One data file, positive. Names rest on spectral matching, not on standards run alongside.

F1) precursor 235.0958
57.070 ... 9 C4H9+
105.070 ... 6 C8H9+
119.085 ... 5 C9H11+
131.085 ... 5 C10H11+
157.101 ... 5 C12H13+ (CH2O4 lost)
159.116 ... 5
161.096 ... 22 C11H13O+ (C2H2O3 lost)
161.132 ... 8
174.067 ... 13 C11H10O2+•
175.075 ... 35 C11H11O2+ (C2H4O2 lost)
175.111 ... 6
179.106 ... 12 C11H15O2+ (C2O2 lost)
185.059 ... 16 C12H9O2+ (CH6O2 lost)
189.091 ... 42 C12H13O2+ (CH2O2 lost)
189.126 ... 5
191.070 ... 45 C11H11O3+ (C2H4O lost)
193.049 ... 13 C10H9O4+ (C3H6 lost)
207.065 ... 5 C11H11O4+ (C2H4 lost)
217.085 ... 100 C13H13O3+ (H2O lost)
217.158 ... 7
218.089 ... 7
235.096 ... 90 C13H15O4+ (precursor)
Likely formula C13H14O4 ([M+H]+, ion C13H15O4+). Estimated probability 0.84. Eluted at 380 s.

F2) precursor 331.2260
57.070 ... 48 C4H9+
67.054 ... 23 C5H7+
69.070 ... 27 C5H9+
71.085 ... 40 C5H11+
74.060 ... 73
81.070 ... 40 C6H9+
85.101 ... 29 C6H13+
95.049 ... 34 C6H7O+
95.085 ... 54 C7H11+
107.085 ... 25 C8H11+
109.101 ... 100 C8H13+
121.101 ... 31 C9H13+
123.044 ... 47 C7H7O2+
135.116 ... 32 C10H15+
141.054 ... 41 C7H9O3+
189.164 ... 29 C14H21+
191.179 ... 32 C14H23+
284.294 ... 71
295.204 ... 39 C21H27O+ (2 H2O lost)
313.215 ... 56 C21H29O2+ (H2O lost)
313.271 ... 25
331.226 ... 67 C21H31O3+ (precursor)
Likely formula C21H30O3 ([M+H]+, ion C21H31O3+). Estimated probability 0.91. Eluted at 381 s.

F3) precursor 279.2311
67.054 ... 72 C5H7+
69.070 ... 12 C5H9+
79.054 ... 6 C6H7+
81.070 ... 98 C6H9+
83.085 ... 9 C6H11+
93.070 ... 17 C7H9+
95.085 ... 100 C7H11+
107.085 ... 17 C8H11+
109.101 ... 37 C8H13+
121.101 ... 13 C9H13+
123.116 ... 24 C9H15+
131.085 ... 7 C10H11+
135.116 ... 12 C10H15+
137.132 ... 18 C10H17+
149.096 ... 9 C10H13O+
149.132 ... 8 C11H17+
151.148 ... 8 C11H19+
159.116 ... 7
173.132 ... 13
195.137 ... 6 C12H19O2+ (C6H12 lost)
261.221 ... 8 C18H29O+ (H2O lost)
279.231 ... 37 C18H31O2+ (precursor)
The ion is C18H31O2+. Estimated probability 1.00. Eluted at 391 s.

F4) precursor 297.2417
55.054 ... 14 C4H7+
57.070 ... 20 C4H9+
67.054 ... 52 C5H7+
69.070 ... 22 C5H9+
71.085 ... 31 C5H11+
81.070 ... 96 C6H9+
83.085 ... 29 C6H11+
93.070 ... 19 C7H9+
95.085 ... 100 C7H11+
97.101 ... 20 C7H13+
99.080 ... 40 C6H11O+
107.085 ... 19 C8H11+
109.101 ... 53 C8H13+
121.101 ... 26 C9H13+
123.116 ... 30 C9H15+
135.117 ... 22 C10H15+
147.116 ... 19 C11H15+
149.132 ... 15 C11H17+
256.263 ... 28
261.221 ... 18 C18H29O+ (2 H2O lost)
279.231 ... 62 C18H31O2+ (H2O lost)
280.235 ... 16
The ion is C18H33O3+. Estimated probability 1.00. Eluted at 380 s.

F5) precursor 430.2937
95.085 ... 7 C7H11+
107.085 ... 7 C8H11+
119.085 ... 8 C9H11+
161.132 ... 11 C12H17+
163.148 ... 8 C12H19+
170.117 ... 30 C9H16NO2+
182.117 ... 25 C10H16NO2+
196.096 ... 6 C10H14NO3+
214.107 ... 100 C10H16NO4+
215.110 ... 7
225.163 ... 6 C17H21+
271.205 ... 8
316.226 ... 7 C20H30NO2+
340.226 ... 11 C22H30NO2+ (C4H10O2 lost)
351.258 ... 28
358.236 ... 10 C22H32NO3+ (C4H8O lost)
368.264 ... 6
369.268 ... 29
394.273 ... 17 C26H36NO2+ (2 H2O lost)
412.283 ... 73 C26H38NO3+ (H2O lost)
413.287 ... 15
430.294 ... 12 C26H40NO4+ (precursor)
C26H39NO4, [M+H]+: C1(C2(C)OC2C)C=CC2CC(C)CC(C)C2C1C(=O)c1c(O)c(C(C)CC)n(C)c1O or an isomer (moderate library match). Eluted at 375 s.

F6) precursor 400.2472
55.054 ... 18
67.054 ... 28
81.070 ... 46 C6H9+
83.085 ... 26
84.044 ... 19 C4H6NO+
86.990 ... 17
93.070 ... 17 C7H9+
95.085 ... 48 C7H11+
105.000 ... 30
105.070 ... 32 C8H9+
107.085 ... 28 C8H11+
109.101 ... 23 C8H13+
119.085 ... 29 C9H11+
131.086 ... 14 C10H11+
145.101 ... 46 C11H13+
159.116 ... 24 C12H15+
178.086 ... 21 C10H12NO2+
188.055 ... 18
196.096 ... 42 C10H14NO3+
201.163 ... 100 C15H21+
382.235 ... 16
400.245 ... 32 C24H34NO4+ (precursor)
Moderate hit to Altersetin, CC=CC=CC1C=CC2CC(C)CCC2C1(C)C(O)=C1C(=O)C(C(C)O)N=C1O; C24H33NO4 as [M+H]+. The formula is firmer than the structure. Ambiguous: CC=CC=CC1C=CC2CC(C)CCC2C1(C)C(=O)c1c(O)[nH]c(C(C)O)c1O fits too. Eluted at 379 s.

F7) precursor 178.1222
57.070 ... 7 C4H9+
58.065 ... 19 C3H8N+
81.069 ... 2 C6H9+ (C5H7NO lost)
88.021 ... 4
91.054 ... 9 C7H7+ (C4H9NO lost)
95.086 ... 2 C7H11+ (C4H5NO lost)
105.070 ... 2 C8H9+ (C3H7NO lost)
119.049 ... 39 C8H7O+ (C3H9N lost)
119.085 ... 2 C9H11+ (C2H5NO lost)
120.052 ... 2
123.044 ... 4
133.065 ... 3 C9H9O+ (C2H7N lost)
133.101 ... 3 C10H13+ (CH3NO lost)
136.075 ... 5 C8H10NO+ (C3H6 lost)
137.059 ... 4
138.055 ... 5
150.091 ... 6 C9H12NO+ (C2H4 lost)
155.974 ... 2
160.039 ... 8
160.075 ... 5
161.059 ... 5
178.122 ... 100 C11H16NO+ (precursor)
The ion is C11H16NO+. Estimated probability 1.00. Eluted at 392 s.
Chance of each structure for C11H16NO [M]+: (2-formylphenyl)methyl-trimethylazanium, C[N+](C)(C)Cc1ccccc1C=O, p=0.16; trimethyl(phenacyl)azanium, C[N+](C)(C)CC(=O)c1ccccc1, p=0.09; (3-formylphenyl)methyl-trimethylazanium, C[N+](C)(C)Cc1cccc(C=O)c1, p=0.06; none of these, p=0.69

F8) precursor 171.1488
55.054 ... 5 C4H7+
57.070 ... 6 C4H9+
67.054 ... 4 C5H7+
69.070 ... 4 C5H9+
72.044 ... 39 C3H6NO+ (C6H13N lost)
81.069 ... 4 C6H9+ (C3H10N2O lost)
83.085 ... 11 C6H11+ (C3H8N2O lost)
84.044 ... 9 C4H6NO+ (C5H13N lost)
88.952 ... 4
89.071 ... 71 C3H9N2O+ (C6H10 lost)
100.112 ... 34 C6H14N+ (C3H5NO lost)
102.018 ... 3
107.085 ... 3 C8H11+ (CH8N2O lost)
109.101 ... 6 C8H13+ (CH6N2O lost)
111.044 ... 8
125.059 ... 5
125.096 ... 3 C8H13O+ (CH6N2 lost)
130.050 ... 13
142.146 ... 12
148.977 ... 8
153.091 ... 4
171.149 ... 100 C9H19N2O+ (precursor)
Likely formula C9H18N2O ([M+H]+, ion C9H19N2O+). Estimated probability 0.91. Eluted at 387 s.
Chance of each structure for C9H18N2O [M+H]+: 3-Cyclohexyl-1,1-dimethylurea, CN(C)C(=O)NC1CCCCC1, p=0.14; none of these, p=0.86

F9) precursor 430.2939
105.070 ... 4 C8H9+
119.085 ... 5 C9H11+
161.132 ... 11 C12H17+
163.148 ... 7 C12H19+
170.117 ... 30 C9H16NO2+ (*c1c(O)c(C(C)CC)n(C)c1O)
182.117 ... 18 C10H16NO2+
196.096 ... 7 C10H14NO3+ (*C(=O)c1c(O)c(C(C)CC)n(C)c1O)
196.133 ... 6 C11H18NO2+
214.107 ... 100 C10H16NO4+
215.110 ... 6
225.163 ... 5 C17H21+
261.184 ... 4 C17H25O2+ (*C(=O)C1C2C(C)CC(C)CC2C=CC1C1(C)OC1C)
271.205 ... 5
316.226 ... 8 C20H30NO2+
340.226 ... 12 C22H30NO2+ (C4H10O2 lost)
355.213 ... 5
358.237 ... 11 C22H32NO3+ (*C1C=CC2CC(C)CC(C)C2C1C(=O)c1c(O)c(C(C)CC)n(C)c1O)
388.283 ... 5 C24H38NO3+ (C2H2O lost)
394.273 ... 13 C26H36NO2+ (2 H2O lost)
412.283 ... 77 C26H38NO3+ (H2O lost)
413.287 ... 13
430.294 ... 9 C26H40NO4+ (precursor)
[M+H]+ of C26H39NO4; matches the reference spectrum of CCC(C)c1c(O)c(C(=O)C2C3C(C)CC(C)CC3C=CC2C2(C)OC2C)c(O)n1C. Eluted at 386 s.

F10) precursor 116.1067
55.054 ... 2 C4H7+ (C2H7NO lost)
57.070 ... 30 C4H9+ (C2H5NO lost)
58.065 ... 2 C3H8N+ (C3H6O lost)
59.061 ... 3
69.070 ... 2 C5H9+ (CH5NO lost)
70.065 ... 24 C4H8N+ (C2H6O lost)
71.060 ... 3
72.081 ... 8 C4H10N+ (C2H4O lost)
87.068 ... 2
88.076 ... 2 C4H10NO+ (C2H4 lost)
98.060 ... 2
98.096 ... 13 C6H12N+ (H2O lost)
100.112 ... 3
116.107 ... 100 C6H14NO+ (precursor)
The ion is C6H14NO+. Estimated probability 1.00. Eluted at 388 s.

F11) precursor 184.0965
67.054 ... 3 C5H7+
72.081 ... 5 C4H10N+
81.070 ... 7 C6H9+
83.049 ... 3 C5H7O+
93.070 ... 4 C7H9+ (C2H5NO3 lost)
97.065 ... 5 C6H9O+ (C3H5NO2 lost)
111.044 ... 4 C6H7O2+ (C3H7NO lost)
111.080 ... 3 C7H11O+ (C2H3NO2 lost)
113.107 ... 4
121.064 ... 4 C8H9O+ (CH5NO2 lost)
121.101 ... 6
123.044 ... 5 C7H7O2+ (C2H7NO lost)
125.059 ... 32 C7H9O2+ (C2H5NO lost)
139.075 ... 44 C8H11O2+ (CH3NO lost)
142.049 ... 5 C6H8NO3+ (C3H6 lost)
142.086 ... 5 C7H12NO2+ (C2H2O lost)
157.086 ... 6 C8H13O3+ (HCN lost)
165.091 ... 4
166.086 ... 12 C9H12NO2+ (H2O lost)
167.070 ... 25 C9H11O3+ (NH3 lost)
167.106 ... 4
184.096 ... 100 C9H14NO3+ (precursor)
Likely formula C9H13NO3 ([M+H]+, ion C9H14NO3+). Estimated probability 0.93. Eluted at 381 s.
Chance of each structure for C9H13NO3 [M+H]+: 3-Aipta, CC(=O)C1=C(O)C(C(C)C)NC1=O, p=0.20; none of these, p=0.80

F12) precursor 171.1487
55.054 ... 5 C4H7+
57.070 ... 15 C4H9+
59.990 ... 3
69.070 ... 3 C5H9+
72.044 ... 40 C3H6NO+ (C6H13N lost)
81.070 ... 3 C6H9+ (C3H10N2O lost)
83.085 ... 10 C6H11+ (C3H8N2O lost)
84.044 ... 9 C4H6NO+ (C5H13N lost)
89.071 ... 72 C3H9N2O+ (C6H10 lost)
100.112 ... 38 C6H14N+ (C3H5NO lost)
102.018 ... 4
109.101 ... 6 C8H13+ (CH6N2O lost)
111.044 ... 8
116.052 ... 4
125.059 ... 5
130.050 ... 12
142.146 ... 14
148.018 ... 4
148.977 ... 7
153.055 ... 4
153.091 ... 4
171.149 ... 100 C9H19N2O+ (precursor)
Likely formula C9H18N2O ([M+H]+, ion C9H19N2O+). Estimated probability 0.98. Eluted at 375 s.

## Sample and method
Sample origin: Alternaria
Instrument: Q Exactive
Preparation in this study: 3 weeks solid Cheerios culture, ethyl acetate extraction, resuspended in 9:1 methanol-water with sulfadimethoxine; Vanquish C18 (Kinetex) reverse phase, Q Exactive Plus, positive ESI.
Extract: ethyl acetate
Material: fungal culture extract
Method: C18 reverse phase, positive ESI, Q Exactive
Time: 3 weeks
Project: Chemical and Genetic Fungal Diversity
